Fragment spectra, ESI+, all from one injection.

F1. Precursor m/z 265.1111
strong (>30%): 122.0699 [C6H8N3+] 144.0465 [C6H10NOS+]
medium (5-30%): 81.0434 [C4H5N2+] 113.0271 126.0360 [C6H8NS+] 123.0747 145.0500 95.0590 84.0812
Level 2: Thiamine | C12H17N4OS | [M]+ | c1(C)ncc(C[n+]2csc(CCO)c2C)c(=N)[nH]1. Retention time: 0.3 min.

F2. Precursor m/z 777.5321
strong (>30%): 371.2570 [C24H35O3+]
medium (5-30%): 372.2611 325.2518 389.2683 373.2705 [C24H37O3+] 353.2477 391.2807 [C24H39O4+] 411.2511 [C26H35O4+] 390.2747 355.2629 326.2555
weak (<5%): 354.2504 335.2365 374.2788 309.2551
Composition C48H73O8+; not identified further. Likely class: Steroids and steroid derivatives. Retention time: 6.1 min.

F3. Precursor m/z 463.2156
strong (>30%): 252.1364 [C17H18NO+]
medium (5-30%): 253.1400 196.1105 [C14H14N+]
weak (<5%): 117.0677 463.2178 224.1052 195.1178 91.0536 197.1167
Best structure, with high confidence: desmethyl loperamide, CNC(=O)C(CCN1CCC(O)(c2ccc(Cl)cc2)CC1)(c1ccccc1)c1ccccc1 (C28H31ClN2O2, [M+H]+). Retention time: 5.1 min.
Chance of each structure for C28H31ClN2O2 [M+H]+: desmethyl loperamide, CNC(=O)C(CCN1CCC(O)(c2ccc(Cl)cc2)CC1)(c1ccccc1)c1ccccc1 99% | none of these 1%

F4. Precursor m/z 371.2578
strong (>30%): 147.1147 [C11H15+] 177.0536 [C10H9O3+] 145.0262 [C9H5O2+] 145.0997 [C11H13+] 199.1467 [C15H19+] 325.2503 [C23H33O+ (loss of CH2O2)]
medium (5-30%): 105.0686 [C8H9+] 119.0847 [C9H11+] 117.0325 [C8H5O+] 253.0838 159.1163 [C12H15+] 133.1000 [C10H13+] 197.1313 [C15H17+] 213.1641 211.1449 307.2407 [C23H31+ (loss of CH2O2 + H2O)] 161.0578 [C10H9O2+] 157.0995 [C12H13+]
Composition C24H35O3+; not identified further. May be an in-source fragment of F2. Retention time: 6.0 min.

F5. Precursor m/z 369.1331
strong (>30%): 177.0532 [C10H9O3+ feruloyl acylium] 145.0270 [C9H5O2+] 117.0322 [C8H5O+]
medium (5-30%): 161.0582 [C10H9O2+] 149.0586 [C9H9O2+] 253.0850 [C16H13O3+] 225.0884 [C15H13O2+] 146.0315 136.0502 [C8H8O2+•] 285.1104 [C17H17O4+ (loss of C4H4O2)] 221.0588 [C15H9O2+] 89.0379 [C7H5+] 151.0734 [C9H11O2+] 219.0634 [C12H11O4+] 178.0556 134.0349
weak (<5%): 254.0924 137.0586 [C8H9O2+]
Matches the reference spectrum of curcumin. Formula C21H20O6, ion [M+H]+, structure COc1cc(C=CC(=O)CC(=O)C=Cc2ccc(O)c(OC)c2)ccc1O. Retention time: 6.0 min.

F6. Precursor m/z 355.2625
strong (>30%): 145.0996 [C11H13+] 309.2560 [C23H33+ (loss of CH2O2)] 199.1468 [C15H19+] 149.1310 [C11H17+]
medium (5-30%): 147.1154 [C11H15+] 107.0841 [C8H11+] 159.1159 [C12H15+] 213.1634 133.1003 [C10H13+] 355.2634 [C24H35O2+ precursor] 105.0677 310.2626 [C23H34+•] 185.1309 [C14H17+] 146.1043 81.0686 [C6H9+] 201.1622 [C15H21+] 173.1306 [C13H17+] 227.1770 [C17H23+]
Composition C24H35O2+; not identified further. Likely class: Steroids and steroid derivatives. Possibly formed in the source. Retention time: 5.9 min.

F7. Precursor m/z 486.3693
strong (>30%): 468.3569 [C29H46N3O2+ (loss of H2O)] 450.3460 [C29H44N3O+ (loss of 2 H2O)] 486.3684 [C29H48N3O3+ precursor] 112.0853 [C5H10N3+] 469.3607 95.0590 [C5H7N2+]
medium (5-30%): 451.3496 432.3369 321.2541 [C24H33+]
weak (<5%): 194.1304 161.1298 452.3573 339.2629 [C19H35N2O3+] 470.3630 96.0630 113.0881 83.0586 433.3346
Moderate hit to Deoxycholyl Histamine, CC(CCC(=O)NCCc1c[nH]cn1)C1CCC2C3CCC4CC(O)CCC4(C)C3CC(O)C12C; C29H47N3O3 as [M+H]+. The formula is firmer than the structure. Could also be CC(CCC(=O)NCCc1c[nH]cn1)C1CCC2C3C(O)CC4CC(O)CCC4(C)C3CCC12C. Retention time: 5.1 min.

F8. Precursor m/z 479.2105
strong (>30%): 238.1212 [C16H16NO+] 268.1312 [C17H18NO2+]
medium (5-30%): 239.1254 211.1102 [C15H15O+] 269.1348 380.3310 224.0824 [C12H15ClNO+] 449.1982 250.1199 [C17H16NO+] 210.0924 117.0698 [C9H9+] 206.0688
weak (<5%): 181.0983 [C8H18ClO2+] 182.0923 [C7H17ClNO2+] 167.0842 [C13H11+] 240.1253 398.3456 91.0531
C28H32ClN2O3+; most likely C28H31ClN2O3 as [M+H]+. No structure assigned. Likely class: Benzene and substituted derivatives. Retention time: 4.7 min.

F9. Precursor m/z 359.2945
strong (>30%): 107.0844 [C8H11+] 135.1159 [C10H15+] 93.0686 [C7H9+] 109.0995 [C8H13+] 95.0837 [C7H11+] 121.0999 [C9H13+] 149.1303 [C11H17+] 81.0689 [C6H9+] 105.0681 [C8H9+]
medium (5-30%): 163.1474 [C12H19+] 123.1152 [C9H15+] 133.0991 [C10H13+] 91.0533 [C7H7+] 147.1135 161.1320 [C12H17+] 83.0838 97.0992 175.1457 [C13H19+]
Composition C24H39O2+; not identified further. Likely class: Steroids and steroid derivatives. Retention time: 7.3 min.

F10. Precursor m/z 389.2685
strong (>30%): 147.1152 [C11H15+] 325.2511 [C23H33O+ (loss of CH2O2 + H2O)] 145.0996 [C11H13+] 199.1468 [C15H19+] 213.1624 [C16H21+]
medium (5-30%): 159.1156 [C12H15+] 307.2401 [C23H31+ (loss of CH6O4)] 105.0690 [C8H9+] 119.0839 [C9H11+] 353.2461 [C24H33O2+ (loss of 2 H2O)] 133.0995 [C10H13+] 161.1313 [C12H17+] 157.0994 [C12H13+] 211.1466 [C16H19+] 107.0840 [C8H11+] 197.1313 [C15H17+] 326.2548 185.1306 [C14H17+]
Composition C24H37O4+; not identified further. Likely class: Steroids and steroid derivatives. Retention time: 6.0 min.

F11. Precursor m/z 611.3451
strong (>30%): 468.2483 [C31H34NO3+] 593.3324 469.2537 344.1704 [C19H24N2O4+•]
medium (5-30%): 594.3361 [C33H46N4O6+•] 343.1651 [C24H23O2+] 301.1521 [C17H21N2O3+] 611.3502 470.2606 [C26H36N3O5+] 345.1854 486.2503 329.1422 [C13H21N4O6+]
weak (<5%): 467.2356 98.0714 365.1404 349.1066
C33H47N4O7+; most likely C33H46N4O7 as [M+H]+. No structure assigned. Retention time: 4.3 min.
Chance of each structure for C33H46N4O7 [M+H]+: CCC1C(C=C2NC(Cc3[nH]c(CC4NC(=O)C(C(C)O)=C4C)c(C)c3CCC(=O)O)=C(CCC(=O)O)C2C)NC(=O)C1C 6% | CC=C1C(O)NC(Cc2[nH]c(C=c3[nH]c(=C(O)C4NC(=O)C(C)C4CC)c(C)c3CCC(=O)O)c(CCC(=O)O)c2C)C1C 6% | none of these 88%

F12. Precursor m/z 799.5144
strong (>30%): 411.2497 [C26H35O4+]
medium (5-30%): 412.2531 413.2634
weak (<5%): 414.2691
Composition C48H72NaO8+; not identified further. Likely class: Steroids and steroid derivatives. Retention time: 6.0 min.

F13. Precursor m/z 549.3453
strong (>30%): 300.1810 [C18H24N2O2+•] 424.2603 [C30H34NO+] 549.3414 [C32H45N4O4+ precursor] 301.1877 [C18H25N2O2+] 426.2730 299.1745 [C18H23N2O2+]
medium (5-30%): 425.2670 427.2751 302.1944
weak (<5%): 227.1065 133.0825 137.0554 227.1546 124.0751
C32H45N4O4+; most likely C32H44N4O4 as [M+H]+. No structure assigned. Likely class: Tetrapyrroles and derivatives. Retention time: 4.8 min.

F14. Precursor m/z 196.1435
strong (>30%): 95.0590 [C5H7N2+]
medium (5-30%): 107.0481 [C7H7O+ (loss of C3H11N3)] 83.0589 [C4H7N2+] 68.0505 96.0635 112.0842
weak (<5%): 135.0427 78.9867 77.0395
C10H18N3O+; most likely C10H17N3O as [M+H]+. No structure assigned. Likely class: Fatty Acyls. Retention time: 2.1 min.

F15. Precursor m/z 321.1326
strong (>30%): 207.0636 [C11H11O4+] 159.0425 [C10H7O2+]
medium (5-30%): 177.0533 [C10H9O3+] 103.0529 [C8H7+] 208.0673 160.0456 91.0528
weak (<5%): 195.0629 [C10H11O4+] 179.0684 [C10H11O3+] 178.0563 131.0463 135.0802 [C9H11O+]
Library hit: mycophenolic acid; C17H20O6; [M+H]+; COc1c(C)c2c(c(O)c1CC=C(C)CCC(=O)O)C(=O)OC2. Retention time: 5.3 min.

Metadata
Sample origin: Homo sapiens
MS platform: maXis
Material: feces
Clinical group: Crohn's disease
Study: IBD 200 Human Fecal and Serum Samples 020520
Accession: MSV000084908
